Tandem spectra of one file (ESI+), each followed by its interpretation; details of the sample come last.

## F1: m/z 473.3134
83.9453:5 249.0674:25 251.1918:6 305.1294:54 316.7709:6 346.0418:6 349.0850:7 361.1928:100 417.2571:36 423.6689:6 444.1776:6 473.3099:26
No annotation. Observed at 14.3 min.

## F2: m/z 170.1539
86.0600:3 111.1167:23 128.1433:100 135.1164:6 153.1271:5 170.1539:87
The ion is C10H20NO+. Confidence 1.00. Observed at 14.5 min.
Peaks: 111.1167: C8H15+ (loss of C2H5NO); 128.1433: C8H18N+ (loss of C2H2O); 135.1164: C10H15+ (loss of H2O + NH3); 153.1271: C10H17O+ (loss of NH3); 170.1539: C10H20NO+ precursor

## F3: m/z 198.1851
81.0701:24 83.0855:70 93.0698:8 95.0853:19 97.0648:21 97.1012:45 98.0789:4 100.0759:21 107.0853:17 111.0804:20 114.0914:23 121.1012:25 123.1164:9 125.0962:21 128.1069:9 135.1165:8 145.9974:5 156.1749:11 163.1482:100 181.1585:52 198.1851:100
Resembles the [M+H-H2O]+ spectrum of 3-hydroxylauric acid (CCCCCCCCCC(O)CC(=O)O, m/z 199.1693); the precursor differs by +HN -O. (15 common, 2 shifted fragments) That gives C12H24NO+. Reads as O replaced by NH (such as acid to amide). The formula is firmer than the structure. Observed at 14.5 min.
Peaks: 81.0701: C6H9+ (loss of C6H15NO); 83.0855: C6H11+ (loss of C6H13NO); 93.0698: C7H9+ (loss of C5H15NO); 95.0853: C7H11+ (loss of C5H13NO); 97.0648: C6H9O+ (loss of C6H15N); 97.1012: C7H13+ (loss of C5H11NO); 100.0759: C5H10NO+ (loss of C7H14); 107.0853: C8H11+ (loss of C4H13NO); 111.0804: C7H11O+ (loss of C5H13N); 114.0914: C6H12NO+ (loss of C6H12); 121.1012: C9H13+ (loss of C3H11NO); 123.1164: C9H15+ (loss of C3H9NO); 125.0962: C8H13O+ (loss of C4H11N); 128.1069: C7H14NO+ (loss of C5H10); 135.1165: C10H15+ (loss of C2H9NO); 163.1482: C12H19+ (loss of H2O + NH3); 181.1585: C12H21O+ (loss of NH3); 198.1851: C12H24NO+ precursor

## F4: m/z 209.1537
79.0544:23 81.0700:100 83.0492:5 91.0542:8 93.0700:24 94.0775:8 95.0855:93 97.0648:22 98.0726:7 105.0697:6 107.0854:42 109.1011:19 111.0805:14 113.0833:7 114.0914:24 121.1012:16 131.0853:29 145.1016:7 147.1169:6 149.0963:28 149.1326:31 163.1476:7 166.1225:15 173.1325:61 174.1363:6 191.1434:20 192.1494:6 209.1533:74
The ion is C13H21O2+. Confidence 1.00. Observed at 14.5 min.
Peaks: 79.0544: C6H7+ (loss of C7H14O2); 81.0700: C6H9+ (loss of C7H12O2); 83.0492: C5H7O+ (loss of C8H14O); 91.0542: C7H7+ (loss of C6H14O2); 93.0700: C7H9+ (loss of C6H12O2); 95.0855: C7H11+ (loss of C6H10O2); 97.0648: C6H9O+ (loss of C7H12O); 105.0697: C8H9+ (loss of C5H12O2); 107.0854: C8H11+ (loss of C5H10O2); 109.1011: C8H13+ (loss of C5H8O2); 111.0805: C7H11O+ (loss of C6H10O); 121.1012: C9H13+ (loss of C4H8O2); 131.0853: C10H11+ (loss of C3H10O2); 145.1016: C11H13+ (loss of C2H8O2); 147.1169: C11H15+ (loss of C2H6O2); 149.0963: C10H13O+ (loss of C3H8O); 149.1326: C11H17+ (loss of C2H4O2); 163.1476: C12H19+ (loss of CH2O2); 173.1325: C13H17+ (loss of 2 H2O); 191.1434: C13H19O+ (loss of H2O); 209.1533: C13H21O2+ precursor

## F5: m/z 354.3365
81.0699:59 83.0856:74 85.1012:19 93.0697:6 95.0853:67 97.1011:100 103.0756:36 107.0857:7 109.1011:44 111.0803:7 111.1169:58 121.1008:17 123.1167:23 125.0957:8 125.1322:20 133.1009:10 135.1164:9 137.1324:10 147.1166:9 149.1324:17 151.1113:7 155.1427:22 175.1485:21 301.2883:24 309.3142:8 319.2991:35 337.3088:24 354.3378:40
Level 3: related to the [M+H]+ ion of a known compound, NCCCCCCCCCCCCCCCC(=O)C1CCCCC1, with +O (+15.9949 Da). 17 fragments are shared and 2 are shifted. Likely C22H43NO2, observed as [M+H]+. The formula is firmer than the structure. Observed at 14.1 min.
Peaks: 81.0699: C6H9+; 83.0856: C6H11+; 85.1012: C6H13+; 93.0697: C7H9+; 95.0853: C7H11+; 97.1011: C7H13+; 107.0857: C8H11+; 109.1011: C8H13+; 111.0803: C7H11O+; 111.1169: C8H15+; 121.1008: C9H13+; 123.1167: C9H15+; 125.0957: C8H13O+; 125.1322: C9H17+; 135.1164: C10H15+; 149.1324: C11H17+; 151.1113: C10H15O+; 319.2991: C22H39O+ (loss of H2O + NH3); 337.3088: C22H41O2+ (loss of NH3); 354.3378: C22H44NO2+ precursor

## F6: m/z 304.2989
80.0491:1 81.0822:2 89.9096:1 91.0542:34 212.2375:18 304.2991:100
The ion is C21H38N+. Confidence 1.00. Observed at 14.5 min.
Peaks: 80.0491: C5H6N+; 91.0542: C7H7+; 212.2375: C14H30N+ (loss of C7H8); 304.2991: C21H38N+ precursor

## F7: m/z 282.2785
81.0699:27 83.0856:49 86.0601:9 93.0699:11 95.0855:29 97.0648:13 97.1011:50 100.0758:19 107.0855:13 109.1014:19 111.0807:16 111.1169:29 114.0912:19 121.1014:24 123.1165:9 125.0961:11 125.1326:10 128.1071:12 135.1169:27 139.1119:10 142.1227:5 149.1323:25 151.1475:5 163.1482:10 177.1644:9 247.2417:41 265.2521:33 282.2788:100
FA 18:1 amide, C18H35NO, [M+H]+ (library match). Observed at 14.4 min.
Peaks: 81.0699: C6H9+; 83.0856: C6H11+ (loss of C12H25NO); 86.0601: C4H8NO+ (loss of C14H28); 93.0699: C7H9+ (loss of C11H27NO); 95.0855: C7H11+ (loss of C11H25NO); 97.0648: C6H9O+ (loss of C12H27N); 97.1011: C7H13+ (loss of C11H23NO); 100.0758: C5H10NO+ (loss of C13H26); 107.0855: C8H11+ (loss of C10H25NO); 109.1014: C8H13+ (loss of C10H23NO); 111.0807: C7H11O+ (loss of C11H25N); 111.1169: C8H15+ (loss of C10H21NO); 114.0912: C6H12NO+ (loss of C12H24); 121.1014: C9H13+ (loss of C9H23NO); 123.1165: C9H15+ (loss of C9H21NO); 125.0961: C8H13O+ (loss of C10H23N); 125.1326: C9H17+ (loss of C9H19NO); 128.1071: C7H14NO+ (loss of C11H22); 135.1169: C10H15+ (loss of C8H21NO); 139.1119: C9H15O+ (loss of C9H21N); 142.1227: C8H16NO+ (loss of C10H20); 149.1323: C11H17+ (loss of C7H19NO); 151.1475: C11H19+ (loss of C7H17NO); 247.2417: C18H31+ (loss of H2O + NH3); 265.2521: C18H33O+ (loss of NH3); 282.2788: C18H36NO+ precursor

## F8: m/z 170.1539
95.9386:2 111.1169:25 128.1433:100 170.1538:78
Ion C10H20NO+, likely [M+H]+ of C10H19NO; structure open. Confidence 0.90. Observed at 14.3 min.
Peaks: 111.1169: C8H15+ (loss of C2H5NO); 128.1433: C8H18N+ (loss of C2H2O); 170.1538: C10H20NO+ precursor

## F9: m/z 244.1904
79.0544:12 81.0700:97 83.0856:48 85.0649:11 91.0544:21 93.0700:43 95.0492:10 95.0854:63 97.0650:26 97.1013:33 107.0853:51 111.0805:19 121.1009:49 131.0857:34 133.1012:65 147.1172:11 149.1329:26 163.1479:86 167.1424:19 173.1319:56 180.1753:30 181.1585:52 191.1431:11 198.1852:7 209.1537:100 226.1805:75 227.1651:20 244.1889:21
The ion is C13H26NO3+. Confidence 1.00. Observed at 14.5 min.
Chance of each structure for C13H25NO3 [M+H]+: 13-amino-13-oxotridecanoic acid, NC(=O)CCCCCCCCCCCC(=O)O (in silico) 0.13; something else 0.87
Peaks: 79.0544: C6H7+ (loss of C7H19NO3); 81.0700: C6H9+ (loss of C7H17NO3); 83.0856: C6H11+ (loss of C7H15NO3); 85.0649: C5H9O+ (loss of C8H17NO2); 91.0544: C7H7+ (loss of C6H19NO3); 93.0700: C7H9+ (loss of C6H17NO3); 95.0492: C6H7O+ (loss of C7H19NO2); 95.0854: C7H11+ (loss of C6H15NO3); 97.0650: C6H9O+ (loss of C7H17NO2); 97.1013: C7H13+ (loss of C6H13NO3); 107.0853: C8H11+ (loss of C5H15NO3); 111.0805: C7H11O+ (loss of C6H15NO2); 121.1009: C9H13+ (loss of C4H13NO3); 131.0857: C10H11+ (loss of C3H15NO3); 133.1012: C10H13+ (loss of C3H13NO3); 147.1172: C11H15+ (loss of C2H11NO3); 149.1329: C11H17+ (loss of C2H9NO3); 163.1479: C12H19+ (loss of CH7NO3); 167.1424: C11H19O+ (loss of C2H7NO2); 173.1319: C13H17+ (loss of H9NO3); 180.1753: C12H22N+ (loss of CH2O2 + H2O); 181.1585: C12H21O+ (loss of CH5NO2); 191.1431: C13H19O+ (loss of 2 H2O + NH3); 198.1852: C12H24NO+ (loss of CH2O2); 209.1537: C13H21O2+ (loss of H2O + NH3); 226.1805: C13H24NO2+ (loss of H2O); 227.1651: C13H23O3+ (loss of NH3); 244.1889: C13H26NO3+ precursor

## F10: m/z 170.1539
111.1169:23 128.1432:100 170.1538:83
Ion C10H20NO+, likely [M+H]+ of C10H19NO; structure open. Confidence 0.91. Observed at 14.1 min.
Chance of each structure for C10H19NO [M+H]+: 1-(azonan-1-yl)ethanone, CC(=O)N1CCCCCCCC1 0.37; something else 0.63
Peaks: 111.1169: C8H15+ (loss of C2H5NO); 128.1432: C8H18N+ (loss of C2H2O); 170.1538: C10H20NO+ precursor

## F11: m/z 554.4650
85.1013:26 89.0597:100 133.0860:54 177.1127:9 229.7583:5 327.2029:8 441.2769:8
Ion C29H64NO8+, likely [M+NH4]+ of C29H60O8; structure open. Confidence 0.97. Observed at 14.4 min.
Chance of each structure for C29H60O8 [M+NH4]+: CCCCCCCCCCCCCCCOCCOCCOCCOCCOCCOCCOCCO 0.41; CC(C)CCCC(C)CCCC(C)CCOCCOCCOCCOCCOCCOCCOCCO 0.04; something else 0.55
Peaks: 85.1013: C6H13+; 327.2029: C14H31O8+

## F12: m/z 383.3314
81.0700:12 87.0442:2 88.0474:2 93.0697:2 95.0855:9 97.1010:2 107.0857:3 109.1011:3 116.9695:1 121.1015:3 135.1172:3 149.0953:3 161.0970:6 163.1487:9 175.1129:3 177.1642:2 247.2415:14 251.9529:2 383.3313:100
[M+H]+ of C27H42O. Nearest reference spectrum Cholest-4,6-Dien-3-One, CC(C)CCCC(C)C1CCC2C3C=CC4=CC(=O)CCC4(C)C3CCC12C; the fit is partial, so an isomer is as likely. Ambiguous: CC(C)CCCC(C)C1CCC2C3=CC=C4CC(=O)CCC4(C)C3CCC21C fits too. Observed at 14.2 min.
Peaks: 81.0700: C6H9+; 95.0855: C7H11+; 107.0857: C8H11+; 109.1011: C8H13+; 121.1015: C9H13+; 135.1172: C10H15+; 149.0953: C10H13O+; 161.0970: C11H13O+; 163.1487: C12H19+; 177.1642: C13H21+; 247.2415: C18H31+ (loss of C9H12O); 383.3313: C27H43O+ precursor
